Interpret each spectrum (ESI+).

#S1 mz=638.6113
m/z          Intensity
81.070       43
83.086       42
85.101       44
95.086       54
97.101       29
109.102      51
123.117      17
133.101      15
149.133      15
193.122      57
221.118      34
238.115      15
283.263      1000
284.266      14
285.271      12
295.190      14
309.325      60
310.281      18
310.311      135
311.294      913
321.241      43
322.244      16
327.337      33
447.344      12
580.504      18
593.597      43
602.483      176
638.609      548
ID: Composition C40H80NO4+; not identified further. It comes off at 6.7 min.
Peaks:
638.609 C40H80NO4+ (precursor)
321.241 C20H33O3+
311.294 C20H39O2+
310.311 C20H40NO+
283.263 C18H35O2+
193.122 C12H17O2+
109.102 C8H13+
95.086 C7H11+
85.101 C6H13+
83.086 C6H11+
81.070 C6H9+

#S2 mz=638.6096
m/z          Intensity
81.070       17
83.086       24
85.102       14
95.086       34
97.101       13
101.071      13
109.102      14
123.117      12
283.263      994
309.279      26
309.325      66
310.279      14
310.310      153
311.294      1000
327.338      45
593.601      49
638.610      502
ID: Composition C40H80NO4+; not identified further. It comes off at 7.0 min.
Peaks:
638.610 C40H80NO4+ (precursor)
311.294 C20H39O2+
310.310 C20H40NO+
283.263 C18H35O2+

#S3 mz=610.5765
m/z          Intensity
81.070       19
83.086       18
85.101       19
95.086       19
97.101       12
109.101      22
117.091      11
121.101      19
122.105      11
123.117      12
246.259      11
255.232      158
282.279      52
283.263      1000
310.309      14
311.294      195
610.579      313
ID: Composition C38H76NO4+; not identified further. It comes off at 6.5 min.
Peaks:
610.579 C38H76NO4+ (precursor)
311.294 C20H39O2+
283.263 C18H35O2+
282.279 C18H36NO+
255.232 C16H31O2+

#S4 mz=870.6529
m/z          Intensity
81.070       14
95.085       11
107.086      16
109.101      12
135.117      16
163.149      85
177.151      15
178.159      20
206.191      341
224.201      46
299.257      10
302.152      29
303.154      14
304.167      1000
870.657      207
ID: No annotation. It comes off at 6.8 min.

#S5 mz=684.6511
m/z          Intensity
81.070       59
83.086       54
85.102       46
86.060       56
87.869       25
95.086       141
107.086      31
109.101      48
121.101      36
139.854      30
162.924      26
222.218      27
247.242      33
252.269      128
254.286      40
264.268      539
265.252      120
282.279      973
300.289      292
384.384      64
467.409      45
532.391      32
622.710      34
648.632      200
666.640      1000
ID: Ion C42H86NO5+, likely [M+H]+ of C42H85NO5; structure open. It comes off at 6.4 min.
Peaks:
666.640 C42H84NO4+ loss of H2O
648.632 C42H82NO3+ loss of 2 H2O
384.384 C24H50NO2+
300.289 C18H38NO2+
282.279 C18H36NO+
265.252 C18H33O+
264.268 C18H34N+
252.269 C17H34N+
109.101 C8H13+
95.086 C7H11+
86.060 C4H8NO+
85.102 C6H13+
83.086 C6H11+
81.070 C6H9+

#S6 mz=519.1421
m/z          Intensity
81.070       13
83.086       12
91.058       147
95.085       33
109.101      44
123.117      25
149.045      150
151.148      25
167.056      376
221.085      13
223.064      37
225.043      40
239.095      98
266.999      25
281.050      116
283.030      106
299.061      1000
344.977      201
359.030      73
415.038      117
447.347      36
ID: Unassigned. It comes off at 6.9 min.

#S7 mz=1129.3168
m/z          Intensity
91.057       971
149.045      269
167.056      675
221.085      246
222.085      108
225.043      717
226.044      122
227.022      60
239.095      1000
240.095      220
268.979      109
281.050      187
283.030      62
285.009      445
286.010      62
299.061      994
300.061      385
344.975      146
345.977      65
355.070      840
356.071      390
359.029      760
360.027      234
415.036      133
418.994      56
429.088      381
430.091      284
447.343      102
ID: No annotation. It comes off at 7.1 min.

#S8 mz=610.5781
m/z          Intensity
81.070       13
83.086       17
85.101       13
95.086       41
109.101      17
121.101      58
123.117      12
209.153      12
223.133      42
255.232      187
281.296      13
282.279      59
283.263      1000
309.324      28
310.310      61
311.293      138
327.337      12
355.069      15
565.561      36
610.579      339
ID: Ion formula probably C38H76NO4+. It comes off at 6.9 min.
Peaks:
610.579 C38H76NO4+ (precursor)
311.293 C20H39O2+
310.310 C20H40NO+
283.263 C18H35O2+
282.279 C18H36NO+
255.232 C16H31O2+
223.133 C13H19O3+
121.101 C9H13+
95.086 C7H11+

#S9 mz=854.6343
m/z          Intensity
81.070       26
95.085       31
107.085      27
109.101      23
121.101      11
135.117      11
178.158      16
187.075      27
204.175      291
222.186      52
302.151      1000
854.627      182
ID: No confident match or formula. It comes off at 6.5 min.

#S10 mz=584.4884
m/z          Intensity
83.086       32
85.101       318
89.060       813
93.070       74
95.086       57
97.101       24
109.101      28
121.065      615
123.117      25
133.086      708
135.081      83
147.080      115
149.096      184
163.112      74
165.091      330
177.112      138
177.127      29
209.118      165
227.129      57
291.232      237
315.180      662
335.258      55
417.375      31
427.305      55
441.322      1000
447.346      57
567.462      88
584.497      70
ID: Ion C34H66NO6+, likely [M+NH4]+ of C34H62O6; structure open. It comes off at 6.2 min.
Peaks:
567.462 C34H63O6+ loss of NH3
441.322 C25H45O6+
427.305 C24H43O6+
315.180 C16H27O6+
291.232 C19H31O2+
227.129 C12H19O4+
209.118 C12H17O3+
165.091 C10H13O2+
163.112 C11H15O+
149.096 C10H13O+
147.080 C10H11O+
135.081 C9H11O+
121.065 C8H9O+
95.086 C7H11+
93.070 C7H9+
85.101 C6H13+

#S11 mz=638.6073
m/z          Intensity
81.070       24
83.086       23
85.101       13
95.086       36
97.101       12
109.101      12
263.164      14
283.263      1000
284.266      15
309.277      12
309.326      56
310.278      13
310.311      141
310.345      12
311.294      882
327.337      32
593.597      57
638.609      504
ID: Composition C40H80NO4+; not identified further. It comes off at 7.0 min.
Peaks:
638.609 C40H80NO4+ (precursor)
311.294 C20H39O2+
310.311 C20H40NO+
283.263 C18H35O2+

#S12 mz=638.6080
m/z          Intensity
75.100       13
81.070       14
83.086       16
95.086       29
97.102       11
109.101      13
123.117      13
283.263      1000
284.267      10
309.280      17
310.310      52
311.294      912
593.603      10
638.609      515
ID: Composition C40H80NO4+; not identified further. It comes off at 7.2 min.
Peaks:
638.609 C40H80NO4+ (precursor)
311.294 C20H39O2+
310.310 C20H40NO+
283.263 C18H35O2+

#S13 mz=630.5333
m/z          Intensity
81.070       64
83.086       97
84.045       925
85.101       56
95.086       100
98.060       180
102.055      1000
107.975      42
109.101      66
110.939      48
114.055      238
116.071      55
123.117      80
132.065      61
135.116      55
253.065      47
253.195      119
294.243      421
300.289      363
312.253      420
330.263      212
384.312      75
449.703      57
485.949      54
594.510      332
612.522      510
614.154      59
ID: Ion C36H72NO7+, likely [M+H]+ of C36H71NO7; structure open. It comes off at 6.7 min.
Peaks:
612.522 C36H70NO6+ loss of H2O
594.510 C36H68NO5+ loss of 2 H2O
384.312 C22H42NO4+
330.263 C18H36NO4+
312.253 C18H34NO3+
300.289 C18H38NO2+
294.243 C18H32NO2+
253.195 C19H25+
135.116 C10H15+
132.065 C5H10NO3+
123.117 C9H15+
116.071 C5H10NO2+
114.055 C5H8NO2+
109.101 C8H13+
102.055 C4H8NO2+
98.060 C5H8NO+
95.086 C7H11+
85.101 C6H13+
84.045 C4H6NO+
83.086 C6H11+
81.070 C6H9+

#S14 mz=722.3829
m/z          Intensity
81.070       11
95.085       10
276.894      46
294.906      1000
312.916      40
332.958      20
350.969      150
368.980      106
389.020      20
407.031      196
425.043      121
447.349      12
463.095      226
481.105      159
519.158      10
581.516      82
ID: No annotation. It comes off at 6.5 min.

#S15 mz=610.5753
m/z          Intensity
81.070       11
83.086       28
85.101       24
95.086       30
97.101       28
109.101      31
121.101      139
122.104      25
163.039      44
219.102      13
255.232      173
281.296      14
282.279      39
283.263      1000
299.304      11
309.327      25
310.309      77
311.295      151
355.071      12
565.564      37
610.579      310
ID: Composition C38H76NO4+; not identified further. It comes off at 6.7 min.
Peaks:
610.579 C38H76NO4+ (precursor)
311.295 C20H39O2+
310.309 C20H40NO+
283.263 C18H35O2+
255.232 C16H31O2+
121.101 C9H13+
Ranked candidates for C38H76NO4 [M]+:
bis(2-hexadecanoyloxyethyl)-dimethylazanium, CCCCCCCCCCCCCCCC(=O)OCC[N+](C)(C)CCOC(=O)CCCCCCCCCCCCCCC: 0.18
not listed: 0.82

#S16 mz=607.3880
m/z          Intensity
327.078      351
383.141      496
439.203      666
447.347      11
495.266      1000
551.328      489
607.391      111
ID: Ion C38H56O4P+, likely [M+H]+ of C38H55O4P; structure open. Likely class: Organic phosphoric acids and derivatives. It comes off at 6.9 min.
Peaks:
607.391 C38H56O4P+ (precursor)
551.328 C34H48O4P+ loss of C4H8
495.266 C30H40O4P+
439.203 C26H32O4P+
383.141 C22H24O4P+
327.078 C18H16O4P+
Ranked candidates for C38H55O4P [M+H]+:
CC(C)(C)c1ccc(OP(=O)(Oc2ccc(C(C)(C)C)cc2C(C)(C)C)Oc2ccc(C(C)(C)C)cc2C(C)(C)C)cc1 (in silico): 0.15
(2-tert-butylphenyl) bis(2,4-ditert-butylphenyl) phosphate, CC(C)(C)c1ccc(OP(=O)(Oc2ccccc2C(C)(C)C)Oc2ccc(C(C)(C)C)cc2C(C)(C)C)c(C(C)(C)C)c1: 0.14
not listed: 0.71

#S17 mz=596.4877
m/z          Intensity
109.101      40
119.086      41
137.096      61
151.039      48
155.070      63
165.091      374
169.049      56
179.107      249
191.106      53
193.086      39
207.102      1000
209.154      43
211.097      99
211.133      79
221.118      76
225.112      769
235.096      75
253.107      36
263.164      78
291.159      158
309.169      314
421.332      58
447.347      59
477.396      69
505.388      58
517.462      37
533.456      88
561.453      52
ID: Ion C35H66NO6+, likely [M+NH4]+ of C35H62O6; structure open. It comes off at 6.8 min.
Peaks:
561.453 C35H61O5+ loss of H2O + NH3
533.456 C34H61O4+ loss of CH5NO2
477.396 C30H53O4+
421.332 C26H45O4+
309.169 C17H25O5+
291.159 C17H23O4+
263.164 C16H23O3+
235.096 C13H15O4+
225.112 C12H17O4+
221.118 C13H17O3+
211.133 C12H19O3+
211.097 C11H15O4+
209.154 C13H21O2+
207.102 C12H15O3+
191.106 C12H15O2+
179.107 C11H15O2+
169.049 C8H9O4+
165.091 C10H13O2+
155.070 C8H11O3+
151.039 C8H7O3+
137.096 C9H13O+
119.086 C9H11+

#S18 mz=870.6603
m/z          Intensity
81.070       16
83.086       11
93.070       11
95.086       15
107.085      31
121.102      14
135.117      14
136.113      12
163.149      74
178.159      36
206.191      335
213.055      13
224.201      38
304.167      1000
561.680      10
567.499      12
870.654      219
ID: Not annotated. It comes off at 6.2 min.

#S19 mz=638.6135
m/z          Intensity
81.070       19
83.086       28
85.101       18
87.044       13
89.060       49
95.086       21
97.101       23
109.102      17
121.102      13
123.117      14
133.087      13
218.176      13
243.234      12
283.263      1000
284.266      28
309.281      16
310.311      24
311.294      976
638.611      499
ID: Composition C40H80NO4+; not identified further. It comes off at 6.6 min.
Peaks:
638.611 C40H80NO4+ (precursor)
311.294 C20H39O2+
283.263 C18H35O2+

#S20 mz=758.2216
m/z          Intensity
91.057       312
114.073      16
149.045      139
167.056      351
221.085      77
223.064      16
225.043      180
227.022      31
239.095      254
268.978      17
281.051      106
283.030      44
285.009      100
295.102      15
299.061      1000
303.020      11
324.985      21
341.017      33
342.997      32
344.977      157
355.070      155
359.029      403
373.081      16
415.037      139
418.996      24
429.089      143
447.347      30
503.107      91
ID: Unknown. It comes off at 7.2 min.

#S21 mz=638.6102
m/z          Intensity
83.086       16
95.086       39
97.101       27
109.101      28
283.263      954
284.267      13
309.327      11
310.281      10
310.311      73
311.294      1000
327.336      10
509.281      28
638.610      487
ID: Composition C40H80NO4+; not identified further. It comes off at 7.2 min.
Peaks:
638.610 C40H80NO4+ (precursor)
311.294 C20H39O2+
310.311 C20H40NO+
283.263 C18H35O2+

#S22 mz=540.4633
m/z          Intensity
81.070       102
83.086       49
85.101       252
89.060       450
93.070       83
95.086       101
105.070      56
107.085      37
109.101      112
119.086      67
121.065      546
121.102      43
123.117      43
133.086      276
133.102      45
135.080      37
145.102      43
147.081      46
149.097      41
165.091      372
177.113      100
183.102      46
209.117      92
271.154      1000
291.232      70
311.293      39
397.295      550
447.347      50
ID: Ion C32H62NO5+, likely [M+NH4]+ of C32H58O5; structure open. It comes off at 6.3 min.
Peaks:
397.295 C23H41O5+
291.232 C19H31O2+
271.154 C14H23O5+
209.117 C12H17O3+
183.102 C10H15O3+
165.091 C10H13O2+
149.097 C10H13O+
147.081 C10H11O+
145.102 C11H13+
133.102 C10H13+
123.117 C9H15+
121.102 C9H13+
121.065 C8H9O+
119.086 C9H11+
109.101 C8H13+
105.070 C8H9+
95.086 C7H11+
93.070 C7H9+
85.101 C6H13+
83.086 C6H11+
81.070 C6H9+

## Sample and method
Organism or sample type: Amycolatopsis
Mass spectrometer: Q-Exactive
Study design: Non-targeted MS/MS profiling of extracts from Amycolatopsis cell cultures, with blank runs included.
Preparation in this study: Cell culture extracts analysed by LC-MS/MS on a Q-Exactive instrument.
This injection: method: Q-Exactive LC-MS/MS; material: cell culture extract
Data set: Amycolatopsis Extracts
